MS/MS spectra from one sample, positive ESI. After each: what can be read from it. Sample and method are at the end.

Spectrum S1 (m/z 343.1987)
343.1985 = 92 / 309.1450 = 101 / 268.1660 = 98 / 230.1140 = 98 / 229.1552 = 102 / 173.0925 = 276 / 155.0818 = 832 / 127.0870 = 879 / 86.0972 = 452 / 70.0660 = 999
C15H27N4O5+; most likely C15H26N4O5 as [M+H]+. No structure assigned. Class: Polypeptides. (p = 0.99). Retention 1.2 min.
Peak assignments: m/z 343.1985 C15H27N4O5+ precursor | m/z 268.1660 C13H22N3O3+ (loss of C2H5NO2) | m/z 230.1140 C9H16N3O4+ (loss of C6H11NO) | m/z 229.1552 C11H21N2O3+ (loss of C4H6N2O2) | m/z 173.0925 C7H13N2O3+ (loss of C8H14N2O2) | m/z 155.0818 C7H11N2O2+ (loss of C8H16N2O3) | m/z 127.0870 C6H11N2O+ | m/z 86.0972 C5H12N+ | m/z 70.0660 C4H8N+

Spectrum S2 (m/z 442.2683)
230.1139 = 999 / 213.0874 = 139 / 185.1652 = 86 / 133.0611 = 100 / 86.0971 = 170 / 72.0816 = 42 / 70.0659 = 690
C20H36N5O6+; most likely C20H35N5O6 as [M+H]+. No structure assigned. (p = 1.00). Retention 1.2 min.
Peak assignments: m/z 230.1139 C9H16N3O4+ | m/z 213.0874 C9H13N2O4+ | m/z 185.1652 C10H21N2O+ | m/z 133.0611 C4H9N2O3+ | m/z 86.0971 C5H12N+ | m/z 72.0816 C4H10N+ | m/z 70.0659 C4H8N+
Candidates for C20H35N5O6 [M+H]+, with the chance of each: 0.07 CC(C)CC(N)C(=O)NC(C(=O)N1CCCC1C(=O)NC(CC(N)=O)C(=O)O)C(C)C (in silico) | 0.04 CCC(C)C(N)C(=O)NC(C(=O)N1CCCC1C(=O)NC(CC(N)=O)C(=O)O)C(C)C (in silico) | 0.89 other

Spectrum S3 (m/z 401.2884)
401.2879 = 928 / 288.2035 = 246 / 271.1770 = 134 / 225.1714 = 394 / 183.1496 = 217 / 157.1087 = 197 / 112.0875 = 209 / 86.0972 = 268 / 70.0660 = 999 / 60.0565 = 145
C18H37N6O4+; most likely C18H36N6O4 as [M+H]+. No structure assigned. Class: Polypeptides. (p = 0.97). Retention 1.3 min.
Peak assignments: m/z 401.2879 C18H37N6O4+ precursor | m/z 288.2035 C12H26N5O3+ (loss of C6H11NO) | m/z 271.1770 C12H23N4O3+ (loss of C6H14N2O) | m/z 225.1714 C11H21N4O+ (loss of C7H16N2O3) | m/z 183.1496 C10H19N2O+ | m/z 157.1087 C6H13N4O+ | m/z 112.0875 C5H10N3+ | m/z 86.0972 C5H12N+ | m/z 70.0660 C4H8N+
Candidates for C18H36N6O4 [M+H]+, with the chance of each: 0.08 Arg-Ile-Ile, CCC(C)C(NC(=O)C(NC(=O)C(N)CCCN=C(N)N)C(C)CC)C(=O)O | 0.04 Arg-Ile-Leu, CCC(C)C(NC(=O)C(N)CCCN=C(N)N)C(=O)NC(CC(C)C)C(=O)O | 0.04 Arg-Leu-Ile, CCC(C)C(NC(=O)C(CC(C)C)NC(=O)C(N)CCCN=C(N)N)C(=O)O | 0.84 other

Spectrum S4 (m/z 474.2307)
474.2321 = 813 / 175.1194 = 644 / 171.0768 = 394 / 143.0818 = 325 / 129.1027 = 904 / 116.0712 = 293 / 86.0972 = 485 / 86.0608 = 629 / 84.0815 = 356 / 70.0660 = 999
C18H32N7O8+; most likely C18H31N7O8 as [M+H]+. No structure assigned. Class: Polypeptides. (p = 0.95). Retention 1.3 min.
Peak assignments: m/z 474.2321 C18H32N7O8+ precursor | m/z 175.1194 C6H15N4O2+ | m/z 171.0768 C7H11N2O3+ | m/z 143.0818 C6H11N2O2+ | m/z 129.1027 C6H13N2O+ | m/z 116.0712 C5H10NO2+ | m/z 86.0972 C5H12N+ | m/z 86.0608 C4H8NO+ | m/z 84.0815 C5H10N+ | m/z 70.0660 C4H8N+

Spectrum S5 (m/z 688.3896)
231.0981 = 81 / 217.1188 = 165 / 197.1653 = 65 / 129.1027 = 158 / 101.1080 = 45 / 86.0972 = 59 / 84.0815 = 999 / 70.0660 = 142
Composition C30H54N7O11+; not identified further. Class: Polypeptides. (p = 0.90). Retention 1.4 min.
Peak assignments: m/z 231.0981 C9H15N2O5+ | m/z 217.1188 C9H17N2O4+ | m/z 197.1653 C11H21N2O+ | m/z 129.1027 C6H13N2O+ | m/z 101.1080 C5H13N2+ | m/z 86.0972 C5H12N+ | m/z 84.0815 C5H10N+ | m/z 70.0660 C4H8N+

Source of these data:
Organism or sample type: Bacteroides vulgatus
Mass spectrometer: Q Exactive
Strain: ATCC 8482
Treatment: chemical mixture added
Extract: methanol-water 1:1
Method: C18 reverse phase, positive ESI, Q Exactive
Time: 6 h
Study: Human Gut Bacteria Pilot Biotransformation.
